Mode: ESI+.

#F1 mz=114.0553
55.0186(190) <C3H3O+ loss of C2H5NO>; 60.0451(115) <C2H6NO+ loss of C3H2O>; 68.0501(23); 72.0451(999) <C3H6NO+ loss of C2H2O>; 72.9378(40); 73.0474(40); 86.0606(34); 91.0579(28); 114.0553(210)
ID: The ion is C5H8NO2+. Confidence 1.00. Retention 4.2 min.
Possible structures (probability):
- N-formyl-N-methylprop-2-enamide, C=CC(=O)N(C)C=O as [M+H]+ 0.06
- N-Acetyl-beta-alanine, CC(=O)NCCC(=O)O as [M+H-H2O]+ 0.05
- N-ethenyl-N-formylacetamide, C=CN(C=O)C(C)=O as [M+H]+ 0.03
- Glutarimide, O=C1CCCC(=O)N1 as [M+H]+ 0.03
- other 0.83

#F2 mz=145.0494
57.0341(68) <C3H5O+ loss of C3H4O3>; 76.9658(66); 84.9604(317); 85.0290(999) <C4H5O2+ loss of C2H4O2>; 93.0370(73); 99.0444(276) <C5H7O2+ loss of CH2O2>; 122.0194(240); 145.0495(262) <C6H9O4+ (precursor)>
ID: The ion is C6H9O4+. Confidence 1.00. Retention 4.2 min.

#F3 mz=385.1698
55.0550(79) <C4H7+>; 57.0341(102) <C3H5O+>; 61.0290(93) <C2H5O2+>; 69.0341(170) <C4H5O+>; 73.0290(436) <C3H5O2+>; 73.0654(466) <C4H9O+>; 85.0290(999) <C4H5O2+>; 91.0759(117) <C4H11O2+>; 97.0289(519) <C5H5O2+>; 109.0287(129) <C6H5O2+>; 115.0393(392) <C5H7O3+>; 127.0392(500) <C6H7O3+>; 133.0498(78) <C5H9O4+>; 137.0157(61); 145.0496(872) <C6H9O4+>; 163.0601(287) <C6H11O5+>; 169.0857(166) <C9H13O3+>; 218.0724(65); 218.9816(101); 221.9184(107); 230.7479(70); 253.1284(195) <C10H21O7+>
ID: Ion C15H29O11+, likely [M+H]+ of C15H28O11; structure open. Confidence 0.97. Retention 4.2 min.

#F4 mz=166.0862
120.0810(999) <C8H10N+ loss of CH2O2>; 131.0493(33) <C9H7O+ loss of H2O + NH3>; 136.0086(27); 148.0185(59); 149.0459(36); 166.0851(76) <C9H12NO2+ (precursor)>
ID: C9H11NO2, seen as [M+H]+. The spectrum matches Phenylalanine, c1cccc(CC(N)C(=O)O)c1 (MSI level 2). Class: Carboxylic acids and derivatives. Retention 4.2 min.

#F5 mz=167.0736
55.0549(317) <C4H7+>; 58.9958(24); 77.0062(726) <C2H5OS+ loss of C4H10O2>; 84.9603(839); 88.9531(22); 95.0167(110) <C2H7O2S+ loss of C4H8O>; 97.0080(24); 102.9707(85); 105.0373(23); 106.9921(24); 107.0860(45); 111.0140(45); 111.0446(30); 115.0305(209); 120.0809(34); 121.0322(38); 121.0843(175); 121.1012(33); 124.0357(37); 125.0028(52); 125.9864(50); 128.0201(23); 143.9970(36); 148.9769(50); 149.0142(44); 149.0632(999) <C6H13O2S+ loss of H2O>; 149.0964(25); 149.1327(34); 162.0363(23); 167.0741(364) <C6H15O3S+ (precursor)>
ID: Ion C6H15O3S+, likely [M+H]+ of C6H14O3S; structure open. Class: Sulfonyls. Confidence 0.98. Retention 4.2 min.

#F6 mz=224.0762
72.0450(30); 86.0605(39); 97.0286(24); 115.0393(489) <C5H7O3+>; 137.0785(32); 143.0339(245) <C6H7O4+ loss of CH7NO3>; 161.0441(48) <C6H9O5+ loss of CH5NO2>; 163.9402(27); 166.0577(39); 171.0288(999) <C7H7O5+ loss of 2 H2O + NH3>; 182.0482(75); 182.9026(37); 189.0395(435) <C7H9O6+ loss of H2O + NH3>
ID: Ion C7H14NO7+, likely [M+NH4]+ of C7H10O7; structure open. Confidence 0.99. Retention 4.2 min.
Possible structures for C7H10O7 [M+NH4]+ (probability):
- Homocitric acid, O=C(O)CCC(O)(CC(=O)O)C(=O)O 0.22
- Homoisocitric acid, O=C(O)CCC(C(=O)O)C(O)C(=O)O 0.13
- 2-methylisocitrate, CC(O)(C(=O)O)C(CC(=O)O)C(=O)O 0.06
- 2-methylcitrate, CC(C(=O)O)C(O)(CC(=O)O)C(=O)O 0.03
- 1-hydroxy-2-methylpropane-1,2,3-tricarboxylic acid, CC(CC(=O)O)(C(=O)O)C(O)C(=O)O 0.03
- other 0.53

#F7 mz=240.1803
66.9412(71); 89.0602(241) <C4H9O2+>; 107.8908(53); 133.0861(141); 139.9634(158); 157.9741(70); 195.1227(999) <C8H19O5+ loss of C2H7N>
ID: Ion C10H26NO5+, likely [M+NH4]+ of C10H22O5; structure open. Class: Organooxygen compounds. Confidence 0.92. Retention 6.2 min.
Possible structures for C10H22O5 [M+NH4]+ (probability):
- 3,6,9,12-Tetraoxatetradecan-1-ol, CCOCCOCCOCCOCCO 0.54
- other 0.46

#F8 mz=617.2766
70.0658(234) <C4H8N+>; 112.0761(605) <C6H10NO+>; 140.0706(999) <C7H10NO2+>; 141.0314(37); 141.0380(47); 149.8581(43); 157.0973(324) <C7H13N2O2+>; 165.9526(43); 182.8482(42); 199.1241(42) <C13H15N2+>; 213.0874(75) <C9H13N2O4+>; 231.0969(65); 240.1343(152) <C11H18N3O3+>; 268.1294(380) <C12H18N3O4+>; 302.9930(45); 332.1451(76); 351.1663(390); 355.3479(51); 369.1765(163); 480.2086(208); 581.2549(78); 599.2672(139) <C25H39N6O11+ loss of H2O>
ID: Ion C25H41N6O12+, likely [M+H]+ of C25H40N6O12; structure open. Class: Polypeptides. Confidence 0.97. Retention 6.5 min.
Possible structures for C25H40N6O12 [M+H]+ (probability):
- CC(=O)N1CCCC1C(=O)NC(CCC(N)=O)C(=O)NC(C(=O)NC(CCC(=O)O)C(=O)NC(C(=O)O)C(C)O)C(C)O (in silico) 0.19
- other 0.81

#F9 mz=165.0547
54.9319(21); 63.9795(20); 82.0144(57); 83.0152(86); 91.1207(22); 100.0248(59); 101.0254(188); 106.9376(20); 118.0354(25); 119.0360(25); 119.0493(112) <C8H7O+ loss of CH2O2>; 124.0418(29); 124.0871(274); 133.0373(48); 142.0256(158); 142.0350(41); 147.0440(999) <C9H7O2+ loss of H2O>; 165.0546(38) <C9H9O3+ (precursor)>
ID: The ion is C9H9O3+. Class: Cinnamic acids and derivatives. Confidence 1.00. Retention 7.1 min.

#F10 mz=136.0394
53.9397(28); 80.0502(150) <C5H6N+ loss of C2O2>; 83.0537(20); 108.0448(323) <C6H6NO+ loss of CO>; 123.0313(32); 123.0622(22); 126.9557(73); 131.1223(20); 131.8810(21); 136.0394(999) <C7H6NO2+ (precursor)>
ID: The ion is C7H6NO2+. Class: Benzene and substituted derivatives. Possibly formed in the source. Confidence 1.00. Retention 7.3 min.

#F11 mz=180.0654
56.9655(323); 97.9918(230); 105.0339(999) <C7H5O+ loss of C2H5NO2>; 116.0021(85); 121.0651(26); 128.9511(22)
ID: The ion is C9H10NO3+. Class: Benzene and substituted derivatives. Confidence 1.00. Retention 7.7 min.

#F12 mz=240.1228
52.0155(54); 67.0550(55) <C5H7+>; 91.9413(57); 93.0704(399) <C7H9+>; 95.0861(999) <C7H11+>; 107.0861(75) <C8H11+>; 109.1016(590) <C8H13+>; 119.0858(215) <C9H11+>; 121.0650(81) <C8H9O+>; 137.0961(364) <C9H13O+>; 147.0808(69) <C10H11O+ loss of C2H7NO3>; 165.0909(390) <C10H13O2+ loss of C2H5NO2>; 219.7457(86); 227.2134(68); 240.1231(226) <C12H18NO4+ (precursor)>
ID: The ion is C12H18NO4+. Class: Carboxylic acids and derivatives. Confidence 1.00. Retention 7.7 min.

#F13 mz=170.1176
55.0187(50) <C3H3O+>; 55.0549(278) <C4H7+>; 57.0705(97) <C4H9+>; 67.0549(200) <C5H7+>; 69.0341(96) <C4H5O+>; 72.0448(48) <C3H6NO+ loss of C6H10O>; 79.0548(280) <C6H7+ loss of C3H9NO2>; 81.0704(96) <C6H9+ loss of C3H7NO2>; 83.0861(523) <C6H11+ loss of C3H5NO2>; 86.0606(105) <C4H8NO+ loss of C5H8O>; 87.9450(154); 93.0703(161) <C7H9+ loss of C2H7NO2>; 96.9712(61); 97.1017(747) <C7H13+ loss of C2H3NO2>; 100.1124(90) <C6H14N+ loss of C3H2O2>; 105.9554(62); 105.9764(110); 107.0860(726) <C8H11+ loss of CH5NO2>; 109.1014(119) <C8H13+ loss of CH3NO2>; 113.9638(203); 117.0705(48) <C9H9+ loss of 2 H2O + NH3>; 124.1123(466) <C8H14N+ loss of CH2O2>; 125.0964(999) <C8H13O+ loss of CH3NO>; 128.9509(190); 128.9712(520); 129.0200(82); 131.9746(48); 135.0806(459) <C9H11O+ loss of H2O + NH3>; 141.9586(74); 142.1225(342) <C8H16NO+ loss of CO>; 146.9817(721); 147.0306(108); 152.1070(189) <C9H14NO+ loss of H2O>; 153.0915(259) <C9H13O2+ loss of NH3>; 165.9726(50); 170.1174(936) <C9H16NO2+ (precursor)>
ID: The ion is C9H16NO2+. Confidence 1.00. Retention 8.1 min.

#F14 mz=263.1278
54.0837(32); 67.9992(37); 143.0856(127) <C11H11+>; 171.0804(613) <C12H11O+ loss of C3H8O3>; 187.0754(40) <C12H11O2+ loss of C3H8O2>; 189.0911(999) <C12H13O2+ loss of C3H6O2>; 217.1224(161) <C14H17O2+ loss of CH2O2>; 219.1400(37); 238.0778(34); 245.1170(108) <C15H17O3+ loss of H2O>; 248.9536(29); 263.1273(164) <C15H19O4+ (precursor)>
ID: The ion is C15H19O4+. Confidence 1.00. Retention 8.1 min.

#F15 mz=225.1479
66.0518(52); 81.0704(148) <C6H9+>; 85.0290(786) <C4H5O2+>; 95.0860(104) <C7H11+>; 101.9502(170); 102.0786(57); 109.1015(171) <C8H13+>; 113.0868(51); 121.1012(123) <C9H13+>; 123.1170(999) <C9H15+>; 125.0597(93) <C7H9O2+>; 137.0961(110) <C9H13O+ loss of C4H8O2>; 141.9584(60); 147.1162(64); 149.0964(103) <C10H13O+ loss of C3H8O2>; 157.1590(51); 157.9831(57); 160.9868(112); 165.0910(138) <C10H13O2+ loss of C3H8O>; 178.9776(111); 189.1271(123) <C13H17O+ loss of 2 H2O>; 201.9725(126); 201.9931(86); 207.1379(435) <C13H19O2+ loss of H2O>; 222.0150(53); 225.1483(134) <C13H21O3+ (precursor)>
ID: The ion is C13H21O3+. Confidence 1.00. Retention 8.3 min.

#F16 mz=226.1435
67.0549(40) <C5H7+>; 76.0399(80) <C2H6NO2+>; 81.0705(236) <C6H9+>; 84.9603(119); 91.0547(25); 93.0704(89) <C7H9+>; 95.0861(231) <C7H11+>; 99.9694(29); 103.9400(27); 107.0860(70) <C8H11+>; 109.1015(118) <C8H13+>; 110.0604(44) <C6H8NO+>; 114.9566(95); 115.9644(71); 116.9722(61); 117.9800(189); 123.1171(999) <C9H15+>; 126.9558(73); 128.0709(83) <C6H10NO2+ loss of C6H10O>; 132.9668(28); 133.1013(80) <C10H13+ loss of C2H7NO3>; 139.9879(43); 140.9957(47); 143.9591(132); 143.9970(148); 151.1119(192) <C10H15O+ loss of C2H5NO2>; 156.0657(637) <C7H10NO3+ loss of C5H10>; 161.9450(182); 161.9697(315); 162.0075(115); 179.9556(74); 180.1384(380) <C11H18NO+ loss of CH2O2>; 184.9621(75); 184.9691(85); 184.9855(42); 226.1437(178) <C12H20NO3+ (precursor)>
ID: The ion is C12H20NO3+. Confidence 1.00. Retention 8.4 min.

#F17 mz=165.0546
79.0549(41) <C6H7+ loss of C3H2O3>; 82.0144(57); 83.0152(81); 91.0549(25); 93.0703(74) <C7H9+ loss of C2O3>; 100.0249(82); 101.0254(190); 105.0706(26); 113.0437(21); 119.0362(66); 119.0494(114) <C8H7O+ loss of CH2O2>; 119.0860(107); 121.9872(28); 123.0443(54) <C7H7O2+ loss of C2H2O>; 137.0596(45) <C8H9O2+ loss of CO>; 137.0963(45); 142.0255(84); 143.0975(21); 147.0442(999) <C9H7O2+ loss of H2O>; 147.0803(51); 165.0547(38) <C9H9O3+ (precursor)>
ID: The ion is C9H9O3+. Class: Cinnamic acids and derivatives. Confidence 1.00. Retention 8.4 min.

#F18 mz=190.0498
113.9638(24); 121.9665(87); 130.9666(29); 148.9771(167); 149.0232(26); 149.0449(34); 162.0549(703) <C9H8NO2+ loss of CO>; 166.9430(61); 166.9875(254); 167.0553(108); 169.0348(16); 190.0499(999) <C10H8NO3+ (precursor)>
ID: Ion C10H8NO3+, likely [M+H]+ of C10H7NO3; structure open. Confidence 0.96. Retention 8.8 min.
Possible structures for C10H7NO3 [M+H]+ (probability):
- Kynurenic acid, O=C(O)c1cc(=O)c2ccccc2[nH]1 0.36
- 8-hydroxy-2-quinolinecarboxylic acid, O=C(O)c1ccc2cccc(O)c2n1 0.21
- other 0.43

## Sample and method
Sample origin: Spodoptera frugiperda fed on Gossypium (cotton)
Acquired on: Q Exactive
Preparation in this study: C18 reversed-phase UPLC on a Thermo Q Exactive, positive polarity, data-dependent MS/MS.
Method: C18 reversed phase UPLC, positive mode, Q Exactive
Material: larval faeces
Data set: Massive Cotton pos gutcontent faeces
MassIVE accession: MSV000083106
